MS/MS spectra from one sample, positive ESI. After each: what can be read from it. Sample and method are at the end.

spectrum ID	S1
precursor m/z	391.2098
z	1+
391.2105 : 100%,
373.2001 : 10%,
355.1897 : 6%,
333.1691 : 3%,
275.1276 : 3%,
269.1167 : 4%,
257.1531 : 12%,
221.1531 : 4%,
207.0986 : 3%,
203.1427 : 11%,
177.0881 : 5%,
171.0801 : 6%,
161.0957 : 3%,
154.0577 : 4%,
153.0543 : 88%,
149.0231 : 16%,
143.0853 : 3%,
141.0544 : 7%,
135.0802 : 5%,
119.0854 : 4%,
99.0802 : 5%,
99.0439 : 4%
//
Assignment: Ion C22H31O6+, likely [M+H]+ of C22H30O6; structure open. RT = 4.6 min.
Fragment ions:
  391.2105: C22H31O6+ (precursor)
  373.2001: C22H29O5+ (H2O lost)
  355.1897: C22H27O4+ (2 H2O lost)
  257.1531: C17H21O2+
  221.1531: C14H21O2+
  203.1427: C14H19O+
  171.0801: C12H11O+
  153.0543: C8H9O3+
  149.0231: C8H5O3+
  141.0544: C7H9O3+
  135.0802: C9H11O+
  119.0854: C9H11+
  99.0802: C6H11O+
  99.0439: C5H7O2+

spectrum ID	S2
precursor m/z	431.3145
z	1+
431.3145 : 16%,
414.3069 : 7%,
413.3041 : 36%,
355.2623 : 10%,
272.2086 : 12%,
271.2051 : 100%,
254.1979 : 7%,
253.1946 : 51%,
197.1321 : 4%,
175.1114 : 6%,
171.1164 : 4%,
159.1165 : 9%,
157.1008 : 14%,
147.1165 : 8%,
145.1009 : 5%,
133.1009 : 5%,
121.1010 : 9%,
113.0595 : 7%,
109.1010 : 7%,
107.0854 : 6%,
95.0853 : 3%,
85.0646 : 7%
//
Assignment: The ion is C27H43O4+. RT = 4.6 min.
Fragment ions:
  431.3145: C27H43O4+ (precursor)
  413.3041: C27H41O3+ (H2O lost)
  355.2623: C24H35O2+ (C3H8O2 lost)
  271.2051: C19H27O+
  253.1946: C19H25+
  197.1321: C15H17+
  175.1114: C12H15O+
  171.1164: C13H15+
  159.1165: C12H15+
  157.1008: C12H13+
  147.1165: C11H15+
  145.1009: C11H13+
  133.1009: C10H13+
  113.0595: C6H9O2+
  109.1010: C8H13+
  107.0854: C8H11+
  85.0646: C5H9O+

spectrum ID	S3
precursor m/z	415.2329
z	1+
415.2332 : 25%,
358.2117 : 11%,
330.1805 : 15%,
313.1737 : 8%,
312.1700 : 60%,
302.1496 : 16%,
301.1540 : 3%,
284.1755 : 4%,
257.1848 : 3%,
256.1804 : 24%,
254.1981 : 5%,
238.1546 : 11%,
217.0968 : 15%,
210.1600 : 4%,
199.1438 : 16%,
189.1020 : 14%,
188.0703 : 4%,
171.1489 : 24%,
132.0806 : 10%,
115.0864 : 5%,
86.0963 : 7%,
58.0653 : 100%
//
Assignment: Tentoxin, C22H30N4O4, [M+H]+, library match (level 2). SMILES CC(C)CC1NC(=O)C(C)N(C)C(=O)CNC(=O)C(=Cc2ccccc2)N(C)C1=O Isomers are not excluded. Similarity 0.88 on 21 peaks. RT = 4.6 min.
Fragment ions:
  415.2332: C22H31N4O4+ (precursor)
  358.2117: C20H28N3O3+ (C2H3NO lost)
  330.1805: C18H24N3O3+ (C4H7NO lost)
  312.1700: C18H22N3O2+
  302.1496: C16H20N3O3+
  301.1540: C17H21N2O3+
  284.1755: C17H22N3O+
  256.1804: C16H22N3+
  238.1546: C12H20N3O2+
  217.0968: C12H13N2O2+
  210.1600: C11H20N3O+
  199.1438: C10H19N2O2+
  189.1020: C11H13N2O+
  188.0703: C11H10NO2+
  171.1489: C9H19N2O+
  132.0806: C9H10N+
  115.0864: C5H11N2O+
  86.0963: C5H12N+
  58.0653: C3H8N+

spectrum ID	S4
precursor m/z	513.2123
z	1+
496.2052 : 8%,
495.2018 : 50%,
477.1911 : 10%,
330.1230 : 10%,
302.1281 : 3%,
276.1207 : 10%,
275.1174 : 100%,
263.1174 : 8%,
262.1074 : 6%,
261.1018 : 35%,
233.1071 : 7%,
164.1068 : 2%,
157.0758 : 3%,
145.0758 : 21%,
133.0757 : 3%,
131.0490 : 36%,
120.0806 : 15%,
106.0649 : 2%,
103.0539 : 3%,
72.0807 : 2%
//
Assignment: Ion C29H29N4O5+, likely [M+H]+ of C29H28N4O5; structure open. RT = 4.7 min.
Fragment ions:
  495.2018: C29H27N4O4+ (H2O lost)
  477.1911: C29H25N4O3+ (2 H2O lost)
  330.1230: C20H16N3O2+
  275.1174: C18H15N2O+
  263.1174: C17H15N2O+
  261.1018: C17H13N2O+
  233.1071: C16H13N2+
  145.0758: C9H9N2+
  131.0490: C9H7O+
  120.0806: C8H10N+

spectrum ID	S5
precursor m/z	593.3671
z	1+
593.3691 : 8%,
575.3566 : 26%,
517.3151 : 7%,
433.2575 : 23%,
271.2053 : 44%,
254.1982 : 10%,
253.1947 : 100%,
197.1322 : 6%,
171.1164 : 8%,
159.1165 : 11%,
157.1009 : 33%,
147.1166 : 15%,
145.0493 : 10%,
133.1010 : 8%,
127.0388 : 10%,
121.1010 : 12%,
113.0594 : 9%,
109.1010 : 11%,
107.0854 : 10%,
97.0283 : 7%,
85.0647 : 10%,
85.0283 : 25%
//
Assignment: The ion is C33H53O9+. RT = 4.7 min.
Fragment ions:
  593.3691: C33H53O9+ (precursor)
  575.3566: C33H51O8+ (H2O lost)
  517.3151: C30H45O7+ (C3H8O2 lost)
  433.2575: C25H37O6+
  271.2053: C19H27O+
  253.1947: C19H25+
  197.1322: C15H17+
  171.1164: C13H15+
  159.1165: C12H15+
  157.1009: C12H13+
  147.1166: C11H15+
  145.0493: C6H9O4+
  133.1010: C10H13+
  127.0388: C6H7O3+
  113.0594: C6H9O2+
  109.1010: C8H13+
  107.0854: C8H11+
  97.0283: C5H5O2+
  85.0647: C5H9O+
  85.0283: C4H5O2+

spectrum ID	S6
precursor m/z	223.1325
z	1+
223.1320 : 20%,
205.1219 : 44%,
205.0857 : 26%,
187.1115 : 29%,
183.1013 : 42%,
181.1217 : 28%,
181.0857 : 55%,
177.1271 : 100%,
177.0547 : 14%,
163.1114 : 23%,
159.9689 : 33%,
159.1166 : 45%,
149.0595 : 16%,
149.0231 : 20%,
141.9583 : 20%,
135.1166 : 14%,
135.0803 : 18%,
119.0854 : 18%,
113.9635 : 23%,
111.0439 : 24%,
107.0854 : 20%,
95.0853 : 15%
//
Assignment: The ion is C13H19O3+. RT = 4.7 min.
Fragment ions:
  223.1320: C13H19O3+ (precursor)
  205.1219: C13H17O2+ (H2O lost)
  187.1115: C13H15O+ (2 H2O lost)
  183.1013: C10H15O3+ (C3H4 lost)
  181.1217: C11H17O2+ (C2H2O lost)
  181.0857: C10H13O3+ (C3H6 lost)
  177.1271: C12H17O+ (CH2O2 lost)
  163.1114: C11H15O+ (C2H4O2 lost)
  159.1166: C12H15+ (CH2O2 + H2O lost)
  149.0595: C9H9O2+ (C4H10O lost)
  135.1166: C10H15+ (C3H4O3 lost)
  135.0803: C9H11O+ (C4H8O2 lost)
  119.0854: C9H11+
  111.0439: C6H7O2+
  107.0854: C8H11+
  95.0853: C7H11+

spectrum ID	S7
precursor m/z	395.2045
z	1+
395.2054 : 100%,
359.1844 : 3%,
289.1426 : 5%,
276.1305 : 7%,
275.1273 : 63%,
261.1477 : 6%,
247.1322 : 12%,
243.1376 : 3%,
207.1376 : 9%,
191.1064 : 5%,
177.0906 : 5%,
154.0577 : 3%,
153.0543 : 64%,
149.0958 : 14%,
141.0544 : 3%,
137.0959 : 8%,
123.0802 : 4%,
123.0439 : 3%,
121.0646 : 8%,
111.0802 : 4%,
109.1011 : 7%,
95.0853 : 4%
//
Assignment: Ion C21H31O7+, likely [M+H]+ of C21H30O7; structure open. RT = 4.7 min.
Candidates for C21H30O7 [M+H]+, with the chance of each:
  Emerone C, Cc1oc(=O)c2c(c1C)OC1(C)C(C2)C(C)C(C)(O)OC1C(O)C(=O)C(C)C, p=0.38
  other, p=0.62
Fragment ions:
  395.2054: C21H31O7+ (precursor)
  359.1844: C21H27O5+ (2 H2O lost)
  289.1426: C17H21O4+
  275.1273: C16H19O4+
  261.1477: C16H21O3+
  247.1322: C15H19O3+
  243.1376: C16H19O2+
  207.1376: C13H19O2+
  191.1064: C12H15O2+
  177.0906: C11H13O2+
  153.0543: C8H9O3+
  149.0958: C10H13O+
  141.0544: C7H9O3+
  137.0959: C9H13O+
  123.0802: C8H11O+
  123.0439: C7H7O2+
  121.0646: C8H9O+
  111.0802: C7H11O+
  109.1011: C8H13+
  95.0853: C7H11+

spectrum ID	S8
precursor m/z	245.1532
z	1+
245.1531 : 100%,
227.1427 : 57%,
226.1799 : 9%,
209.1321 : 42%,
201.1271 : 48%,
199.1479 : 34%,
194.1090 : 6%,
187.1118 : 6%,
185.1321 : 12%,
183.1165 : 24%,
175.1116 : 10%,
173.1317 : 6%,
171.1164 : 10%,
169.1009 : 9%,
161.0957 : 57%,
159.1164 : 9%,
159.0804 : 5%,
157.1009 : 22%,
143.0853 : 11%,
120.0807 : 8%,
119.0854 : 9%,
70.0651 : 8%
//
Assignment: Level 4: C16H21O2+. RT = 4.7 min.
Fragment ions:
  245.1531: C16H21O2+ (precursor)
  227.1427: C16H19O+ (H2O lost)
  209.1321: C16H17+ (2 H2O lost)
  201.1271: C14H17O+ (C2H4O lost)
  199.1479: C15H19+ (CH2O2 lost)
  187.1118: C13H15O+ (C3H6O lost)
  185.1321: C14H17+ (C2H4O2 lost)
  183.1165: C14H15+ (C2H6O2 lost)
  175.1116: C12H15O+ (C4H6O lost)
  173.1317: C13H17+ (C3H4O2 lost)
  171.1164: C13H15+ (C3H6O2 lost)
  169.1009: C13H13+ (C3H8O2 lost)
  161.0957: C11H13O+ (C5H8O lost)
  159.1164: C12H15+ (C4H6O2 lost)
  159.0804: C11H11O+ (C5H10O lost)
  157.1009: C12H13+ (C4H8O2 lost)
  143.0853: C11H11+
  119.0854: C9H11+

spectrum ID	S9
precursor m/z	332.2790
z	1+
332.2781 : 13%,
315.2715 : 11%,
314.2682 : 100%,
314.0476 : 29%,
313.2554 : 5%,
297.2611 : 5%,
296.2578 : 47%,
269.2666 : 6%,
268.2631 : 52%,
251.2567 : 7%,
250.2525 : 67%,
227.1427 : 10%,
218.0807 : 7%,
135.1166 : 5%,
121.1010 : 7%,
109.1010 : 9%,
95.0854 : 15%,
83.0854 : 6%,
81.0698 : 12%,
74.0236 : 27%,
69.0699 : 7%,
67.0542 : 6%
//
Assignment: Ion C18H38NO4+, likely [M+H]+ of C18H37NO4; structure open. RT = 4.7 min.
Candidates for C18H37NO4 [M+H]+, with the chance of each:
  Simplifungin, CCCCCCC(O)CCCCCCCCC(O)C(N)C(=O)O, p=0.10
  CCCCCCCCCCCCCC(O)CC(O)C(N)C(=O)O (in silico), p=0.03
  other, p=0.87
Fragment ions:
  332.2781: C18H38NO4+ (precursor)
  314.2682: C18H36NO3+ (H2O lost)
  296.2578: C18H34NO2+ (2 H2O lost)
  268.2631: C17H34NO+ (CH2O2 + H2O lost)
  250.2525: C17H32N+ (CH6O4 lost)
  135.1166: C10H15+
  109.1010: C8H13+
  95.0854: C7H11+
  83.0854: C6H11+
  81.0698: C6H9+
  74.0236: C2H4NO2+
  69.0699: C5H9+
  67.0542: C5H7+

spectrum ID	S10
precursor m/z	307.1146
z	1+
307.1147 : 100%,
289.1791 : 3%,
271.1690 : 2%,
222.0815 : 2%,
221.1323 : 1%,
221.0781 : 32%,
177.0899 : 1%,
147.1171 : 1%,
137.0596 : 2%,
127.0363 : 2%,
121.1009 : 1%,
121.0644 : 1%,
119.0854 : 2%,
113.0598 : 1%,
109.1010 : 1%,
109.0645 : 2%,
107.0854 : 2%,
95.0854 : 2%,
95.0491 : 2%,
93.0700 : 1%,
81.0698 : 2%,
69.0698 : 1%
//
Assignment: Ion C14H20NaO6+, likely [M+Na]+ of C14H20O6; structure open. RT = 4.8 min.
Candidates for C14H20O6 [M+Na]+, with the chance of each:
  Aspinolide B, CC=CC(=O)OC1C=CC(O)C(O)CCC(=O)OC1C, p=0.12
  (9-hydroxy-2-methyl-5,10-dioxooxecan-3-yl) but-2-enoate, CC=CC(=O)OC1CC(=O)CCCC(O)C(=O)OC1C, p=0.06
  CC1CC(=O)OC(C)CC(=O)OC(C)CC=CC(=O)O1 (in silico), p=0.04
  CC=CC(=O)OC(C)C(O)C=CC(O)C1CCC(=O)O1, p=0.03
  Bartanolide, CC=CC(=O)OC1CC(C)OC(=O)CCC(O)CC1=O, p=0.03
  other, p=0.72
Fragment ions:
  307.1147: C14H20NaO6+ (precursor)
  221.0781: C10H14NaO4+ (C4H6O2 lost)
  147.1171: C11H15+
  137.0596: C8H9O2+
  127.0363: C4H8NaO3+
  121.0644: C8H9O+
  119.0854: C9H11+
  109.1010: C8H13+
  109.0645: C7H9O+
  107.0854: C8H11+
  95.0854: C7H11+
  95.0491: C6H7O+
  93.0700: C7H9+
  81.0698: C6H9+

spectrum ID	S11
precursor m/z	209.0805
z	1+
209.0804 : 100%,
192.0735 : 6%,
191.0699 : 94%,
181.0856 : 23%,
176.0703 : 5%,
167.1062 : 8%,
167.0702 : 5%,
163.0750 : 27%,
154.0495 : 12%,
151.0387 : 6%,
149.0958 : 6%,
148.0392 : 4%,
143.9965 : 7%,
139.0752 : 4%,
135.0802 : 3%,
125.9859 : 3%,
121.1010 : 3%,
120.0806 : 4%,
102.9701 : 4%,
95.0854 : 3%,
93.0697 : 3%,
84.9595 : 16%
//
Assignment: Ion C11H13O4+, likely [M+H]+ of C11H12O4; structure open. RT = 4.8 min.
Candidates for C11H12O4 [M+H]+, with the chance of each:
  6-Methoxymellein, COc1cc(O)c2c(c1)CC(C)OC2=O, p=0.06
  Monaschromone, Cc1c(O)cc2c(c1O)C(=O)OC(C)C2, p=0.04
  2,4-dihydroxy-3-methyl-6-(2-oxopropyl)benzaldehyde, CC(=O)Cc1cc(O)c(C)c(O)c1C=O, p=0.03
  other, p=0.87
Fragment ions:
  209.0804: C11H13O4+ (precursor)
  191.0699: C11H11O3+ (H2O lost)
  181.0856: C10H13O3+ (CO lost)
  167.0702: C9H11O3+ (C2H2O lost)
  163.0750: C10H11O2+ (CH2O2 lost)
  151.0387: C8H7O3+ (C3H6O lost)
  139.0752: C8H11O2+ (C3H2O2 lost)

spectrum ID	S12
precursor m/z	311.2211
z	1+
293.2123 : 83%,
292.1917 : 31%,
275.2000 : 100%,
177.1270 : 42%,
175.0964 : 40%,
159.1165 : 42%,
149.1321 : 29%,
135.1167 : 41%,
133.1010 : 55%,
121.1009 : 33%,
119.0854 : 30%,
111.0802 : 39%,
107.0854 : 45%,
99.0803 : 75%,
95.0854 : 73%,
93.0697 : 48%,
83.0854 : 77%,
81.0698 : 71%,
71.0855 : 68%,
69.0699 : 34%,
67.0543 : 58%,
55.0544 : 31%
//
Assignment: The ion is C18H31O4+. RT = 4.8 min.
Fragment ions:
  275.2000: C18H27O2+ (2 H2O lost)
  177.1270: C12H17O+
  175.0964: C8H15O4+
  159.1165: C12H15+
  149.1321: C11H17+
  135.1167: C10H15+
  133.1010: C10H13+
  119.0854: C9H11+
  111.0802: C7H11O+
  107.0854: C8H11+
  99.0803: C6H11O+
  95.0854: C7H11+
  93.0697: C7H9+
  83.0854: C6H11+
  81.0698: C6H9+
  71.0855: C5H11+
  69.0699: C5H9+
  67.0543: C5H7+
  55.0544: C4H7+

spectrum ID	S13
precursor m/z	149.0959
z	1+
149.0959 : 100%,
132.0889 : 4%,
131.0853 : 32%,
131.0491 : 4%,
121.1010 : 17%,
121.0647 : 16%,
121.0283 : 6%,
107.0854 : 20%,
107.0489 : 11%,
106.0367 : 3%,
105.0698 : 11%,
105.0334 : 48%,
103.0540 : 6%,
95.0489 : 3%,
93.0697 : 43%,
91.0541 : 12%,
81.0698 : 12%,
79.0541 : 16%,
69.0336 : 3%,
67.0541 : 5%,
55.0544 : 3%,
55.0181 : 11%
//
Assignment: The ion is C10H13O+. RT = 4.8 min.
Fragment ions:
  149.0959: C10H13O+ (precursor)
  131.0853: C10H11+ (H2O lost)
  121.0647: C8H9O+ (C2H4 lost)
  107.0854: C8H11+ (C2H2O lost)
  107.0489: C7H7O+ (C3H6 lost)
  105.0698: C8H9+ (C2H4O lost)
  105.0334: C7H5O+ (C3H8 lost)
  103.0540: C8H7+ (C2H6O lost)
  95.0489: C6H7O+ (C4H6 lost)
  93.0697: C7H9+ (C3H4O lost)
  91.0541: C7H7+ (C3H6O lost)
  81.0698: C6H9+ (C4H4O lost)
  79.0541: C6H7+ (C4H6O lost)
  69.0336: C4H5O+ (C6H8 lost)
  67.0541: C5H7+ (C5H6O lost)
  55.0544: C4H7+ (C6H6O lost)
  55.0181: C3H3O+ (C7H10 lost)

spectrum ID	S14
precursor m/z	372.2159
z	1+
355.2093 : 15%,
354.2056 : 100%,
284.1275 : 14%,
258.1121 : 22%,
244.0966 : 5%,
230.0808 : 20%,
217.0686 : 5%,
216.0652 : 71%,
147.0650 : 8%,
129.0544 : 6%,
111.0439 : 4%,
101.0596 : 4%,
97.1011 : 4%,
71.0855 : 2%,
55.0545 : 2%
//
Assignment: The ion is C22H30NO4+. Class: Pyridines and derivatives. RT = 4.8 min.
Fragment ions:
  354.2056: C22H28NO3+ (H2O lost)
  284.1275: C17H18NO3+ (C5H12O lost)
  258.1121: C15H16NO3+
  244.0966: C14H14NO3+
  230.0808: C13H12NO3+
  216.0652: C12H10NO3+
  147.0650: C6H11O4+
  129.0544: C6H9O3+
  97.1011: C7H13+

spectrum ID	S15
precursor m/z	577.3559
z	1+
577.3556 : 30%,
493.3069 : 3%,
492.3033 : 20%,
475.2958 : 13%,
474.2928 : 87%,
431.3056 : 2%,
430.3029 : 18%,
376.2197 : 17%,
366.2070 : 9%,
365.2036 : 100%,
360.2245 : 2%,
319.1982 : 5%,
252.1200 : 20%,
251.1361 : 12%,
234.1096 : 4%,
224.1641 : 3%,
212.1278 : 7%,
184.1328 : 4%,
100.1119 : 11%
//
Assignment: Ion C28H50N4NaO7+, likely [M+Na]+ of C28H50N4O7; structure open. RT = 4.8 min.
Fragment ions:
  577.3556: C28H50N4NaO7+ (precursor)
  492.3033: C24H43N3NaO6+ (C4H7NO lost)
  474.2928: C24H41N3NaO5+
  430.3029: C23H41N3NaO3+
  376.2197: C18H31N3NaO4+
  252.1200: C11H19NNaO4+
  251.1361: C11H20N2NaO3+
  212.1278: C11H18NO3+
  100.1119: C6H14N+

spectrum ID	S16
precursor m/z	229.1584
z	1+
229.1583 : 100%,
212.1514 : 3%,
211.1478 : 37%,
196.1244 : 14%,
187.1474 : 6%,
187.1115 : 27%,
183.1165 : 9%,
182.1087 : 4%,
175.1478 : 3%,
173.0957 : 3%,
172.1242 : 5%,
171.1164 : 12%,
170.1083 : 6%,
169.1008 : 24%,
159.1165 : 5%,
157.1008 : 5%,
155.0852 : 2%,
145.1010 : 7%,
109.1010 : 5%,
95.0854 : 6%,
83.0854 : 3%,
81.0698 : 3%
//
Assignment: The ion is C16H21O+. RT = 4.8 min.
Fragment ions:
  229.1583: C16H21O+ (precursor)
  211.1478: C16H19+ (H2O lost)
  196.1244: C15H16+•
  187.1474: C14H19+ (C2H2O lost)
  187.1115: C13H15O+ (C3H6 lost)
  183.1165: C14H15+ (C2H6O lost)
  175.1478: C13H19+ (C3H2O lost)
  173.0957: C12H13O+ (C4H8 lost)
  172.1242: C13H16+•
  171.1164: C13H15+ (C3H6O lost)
  170.1083: C13H14+•
  169.1008: C13H13+ (C3H8O lost)
  159.1165: C12H15+ (C4H6O lost)
  157.1008: C12H13+ (C4H8O lost)
  155.0852: C12H11+ (C4H10O lost)
  145.1010: C11H13+ (C5H8O lost)
  109.1010: C8H13+
  95.0854: C7H11+
  83.0854: C6H11+
  81.0698: C6H9+

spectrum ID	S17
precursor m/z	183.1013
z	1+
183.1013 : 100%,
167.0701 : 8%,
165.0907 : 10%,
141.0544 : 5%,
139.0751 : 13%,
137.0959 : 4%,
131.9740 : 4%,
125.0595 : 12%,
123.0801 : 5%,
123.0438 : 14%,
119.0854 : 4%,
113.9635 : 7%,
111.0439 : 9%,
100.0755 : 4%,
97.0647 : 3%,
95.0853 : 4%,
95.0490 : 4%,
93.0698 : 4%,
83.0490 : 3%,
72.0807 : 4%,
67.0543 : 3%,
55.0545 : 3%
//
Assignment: The ion is C10H15O3+. RT = 4.9 min.
Fragment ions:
  183.1013: C10H15O3+ (precursor)
  167.0701: C9H11O3+ (CH4 lost)
  165.0907: C10H13O2+ (H2O lost)
  141.0544: C7H9O3+ (C3H6 lost)
  139.0751: C8H11O2+ (C2H4O lost)
  137.0959: C9H13O+ (CH2O2 lost)
  125.0595: C7H9O2+ (C3H6O lost)
  123.0801: C8H11O+ (C2H4O2 lost)
  123.0438: C7H7O2+ (C3H8O lost)
  119.0854: C9H11+ (CH2O2 + H2O lost)
  111.0439: C6H7O2+ (C4H8O lost)
  97.0647: C6H9O+ (C4H6O2 lost)
  95.0853: C7H11+ (C3H4O3 lost)
  95.0490: C6H7O+ (C4H8O2 lost)
  93.0698: C7H9+ (C3H6O3 lost)
  83.0490: C5H7O+
  67.0543: C5H7+
  55.0545: C4H7+

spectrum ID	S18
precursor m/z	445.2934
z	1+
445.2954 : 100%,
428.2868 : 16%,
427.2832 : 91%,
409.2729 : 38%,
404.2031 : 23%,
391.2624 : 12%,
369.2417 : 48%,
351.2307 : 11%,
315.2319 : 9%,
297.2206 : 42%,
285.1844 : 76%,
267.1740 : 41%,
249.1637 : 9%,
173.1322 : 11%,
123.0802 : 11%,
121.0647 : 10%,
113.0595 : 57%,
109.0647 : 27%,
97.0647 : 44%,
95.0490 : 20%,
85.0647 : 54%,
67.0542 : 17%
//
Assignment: The ion is C27H41O5+. RT = 4.9 min.
Fragment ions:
  445.2954: C27H41O5+ (precursor)
  427.2832: C27H39O4+ (H2O lost)
  409.2729: C27H37O3+ (2 H2O lost)
  391.2624: C27H35O2+ (3 H2O lost)
  369.2417: C24H33O3+ (C3H8O2 lost)
  351.2307: C24H31O2+ (C3H10O3 lost)
  315.2319: C21H31O2+
  297.2206: C21H29O+
  285.1844: C19H25O2+
  267.1740: C19H23O+
  173.1322: C13H17+
  123.0802: C8H11O+
  121.0647: C8H9O+
  113.0595: C6H9O2+
  109.0647: C7H9O+
  97.0647: C6H9O+
  95.0490: C6H7O+
  85.0647: C5H9O+
  67.0542: C5H7+

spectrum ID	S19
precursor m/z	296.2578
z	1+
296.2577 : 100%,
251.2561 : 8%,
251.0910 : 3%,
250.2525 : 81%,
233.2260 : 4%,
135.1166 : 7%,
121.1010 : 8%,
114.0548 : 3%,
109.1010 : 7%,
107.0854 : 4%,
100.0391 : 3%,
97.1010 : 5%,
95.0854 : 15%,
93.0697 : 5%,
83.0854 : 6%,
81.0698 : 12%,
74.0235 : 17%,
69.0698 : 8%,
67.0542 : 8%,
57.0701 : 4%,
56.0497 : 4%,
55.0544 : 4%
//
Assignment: The ion is C18H34NO2+. RT = 4.9 min.
Fragment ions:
  296.2577: C18H34NO2+ (precursor)
  250.2525: C17H32N+ (CH2O2 lost)
  233.2260: C17H29+ (CH5NO2 lost)
  135.1166: C10H15+
  109.1010: C8H13+
  107.0854: C8H11+
  100.0391: C4H6NO2+
  97.1010: C7H13+
  95.0854: C7H11+
  93.0697: C7H9+
  83.0854: C6H11+
  81.0698: C6H9+
  74.0235: C2H4NO2+
  69.0698: C5H9+
  67.0542: C5H7+
  57.0701: C4H9+
  56.0497: C3H6N+
  55.0544: C4H7+

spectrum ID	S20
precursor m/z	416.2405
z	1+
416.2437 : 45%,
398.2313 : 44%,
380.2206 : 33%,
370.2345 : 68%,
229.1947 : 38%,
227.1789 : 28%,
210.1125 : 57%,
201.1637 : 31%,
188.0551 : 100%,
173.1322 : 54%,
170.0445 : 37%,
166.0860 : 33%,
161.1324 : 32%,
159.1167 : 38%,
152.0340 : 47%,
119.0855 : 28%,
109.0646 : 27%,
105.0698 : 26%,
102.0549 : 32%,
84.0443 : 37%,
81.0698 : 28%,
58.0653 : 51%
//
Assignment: Ion C24H34NO5+, likely [M+H]+ of C24H33NO5; structure open. RT = 4.9 min.
Fragment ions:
  416.2437: C24H34NO5+ (precursor)
  398.2313: C24H32NO4+ (H2O lost)
  380.2206: C24H30NO3+ (2 H2O lost)
  229.1947: C17H25+
  227.1789: C17H23+
  210.1125: C11H16NO3+
  201.1637: C15H21+
  188.0551: C7H10NO5+
  173.1322: C13H17+
  170.0445: C7H8NO4+
  166.0860: C9H12NO2+
  161.1324: C12H17+
  159.1167: C12H15+
  152.0340: C7H6NO3+
  119.0855: C9H11+
  109.0646: C7H9O+
  105.0698: C8H9+
  102.0549: C4H8NO2+
  84.0443: C4H6NO+
  81.0698: C6H9+
  58.0653: C3H8N+

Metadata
Organism: Alternaria
MS platform: Q Exactive
Material: fungal culture extract
Time: 3 weeks
Method: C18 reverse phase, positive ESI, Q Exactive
Extract: ethyl acetate
Dataset: Chemical and Genetic Fungal Diversity
Tags: LCMS, ALTERNARIA
